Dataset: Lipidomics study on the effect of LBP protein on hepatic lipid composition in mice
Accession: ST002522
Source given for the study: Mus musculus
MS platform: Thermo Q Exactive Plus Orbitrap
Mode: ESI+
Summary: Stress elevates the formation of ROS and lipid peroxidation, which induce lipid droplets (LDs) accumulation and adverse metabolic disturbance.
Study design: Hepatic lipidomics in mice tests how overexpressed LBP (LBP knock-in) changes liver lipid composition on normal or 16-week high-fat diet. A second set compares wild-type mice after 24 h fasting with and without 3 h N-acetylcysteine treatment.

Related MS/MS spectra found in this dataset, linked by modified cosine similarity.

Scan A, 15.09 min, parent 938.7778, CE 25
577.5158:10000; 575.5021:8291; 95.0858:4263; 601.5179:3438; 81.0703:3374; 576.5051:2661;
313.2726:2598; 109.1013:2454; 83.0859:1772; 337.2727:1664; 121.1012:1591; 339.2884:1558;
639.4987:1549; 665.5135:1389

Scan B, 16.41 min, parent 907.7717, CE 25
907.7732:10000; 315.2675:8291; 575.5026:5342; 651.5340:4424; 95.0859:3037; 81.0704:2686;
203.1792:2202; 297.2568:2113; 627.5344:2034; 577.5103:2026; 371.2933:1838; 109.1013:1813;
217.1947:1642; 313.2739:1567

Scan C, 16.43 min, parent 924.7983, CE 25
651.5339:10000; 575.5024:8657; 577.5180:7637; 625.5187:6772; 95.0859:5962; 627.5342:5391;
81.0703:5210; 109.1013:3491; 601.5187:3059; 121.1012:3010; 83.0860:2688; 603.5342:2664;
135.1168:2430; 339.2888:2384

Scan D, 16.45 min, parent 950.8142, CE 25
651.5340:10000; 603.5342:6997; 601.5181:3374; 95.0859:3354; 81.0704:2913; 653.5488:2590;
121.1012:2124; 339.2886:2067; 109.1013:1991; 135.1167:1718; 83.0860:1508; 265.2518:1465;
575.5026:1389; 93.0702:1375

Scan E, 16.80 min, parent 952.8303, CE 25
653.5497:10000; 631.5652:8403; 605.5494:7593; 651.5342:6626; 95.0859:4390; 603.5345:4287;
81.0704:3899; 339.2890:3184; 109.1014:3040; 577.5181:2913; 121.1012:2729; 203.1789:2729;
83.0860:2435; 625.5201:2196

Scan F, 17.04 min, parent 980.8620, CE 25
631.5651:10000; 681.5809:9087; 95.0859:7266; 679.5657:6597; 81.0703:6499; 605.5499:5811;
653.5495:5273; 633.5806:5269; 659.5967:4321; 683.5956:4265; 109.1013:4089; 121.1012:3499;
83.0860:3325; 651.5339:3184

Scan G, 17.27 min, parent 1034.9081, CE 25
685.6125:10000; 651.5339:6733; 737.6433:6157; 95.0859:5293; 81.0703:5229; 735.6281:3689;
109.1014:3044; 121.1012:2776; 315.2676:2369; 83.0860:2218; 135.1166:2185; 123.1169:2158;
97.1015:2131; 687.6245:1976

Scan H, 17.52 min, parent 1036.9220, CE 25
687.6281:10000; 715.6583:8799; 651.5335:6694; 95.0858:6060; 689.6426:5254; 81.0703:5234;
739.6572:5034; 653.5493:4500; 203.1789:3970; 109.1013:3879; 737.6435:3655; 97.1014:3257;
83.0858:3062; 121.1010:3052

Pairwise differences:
E = C +C2H4 (28.0321)
G = C +C8H14 (110.1098)
D = C +C2H2 (26.0159)
C = B +H3N (17.0266)
A = C +O -H2 (13.9795)
H = E +C6H12 (84.0917)
F = E +C2H4 (28.0317)

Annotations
C: [M+NH4]+ of TG 56:6, C59H102O6 (rule-based lipid annotation).
E: [M+NH4]+ of TG 58:6, C61H106O6 (rule-based lipid annotation).
G: Fragments: 737.6433 C49H85O4+, 685.6125 C45H81O4+, 651.5339 C43H71O4+, 95.0859 C7H11+. Composition C67H120NO6+; not identified further. Class: Glycerolipids. (p = 0.96)
D: triacylglycerol; TG 58:7; C61H104O6; [M+NH4]+. Only the total of carbons and double bonds is known.
B: C59H103O6+; most likely C59H102O6 as [M+H]+. No structure assigned.
A: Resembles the [M+NH4]+ spectrum of TG 54:6 (m/z 896.7702); the precursor differs by +C2H2O. That gives C59H100O7 ([M+NH4]+). The link is tentative.
H: Composition C67H122NO6+; not identified further.
F: Level 3: TG 60:6 | C63H110O6 | [M+NH4]+. Only the total of carbons and double bonds is known.
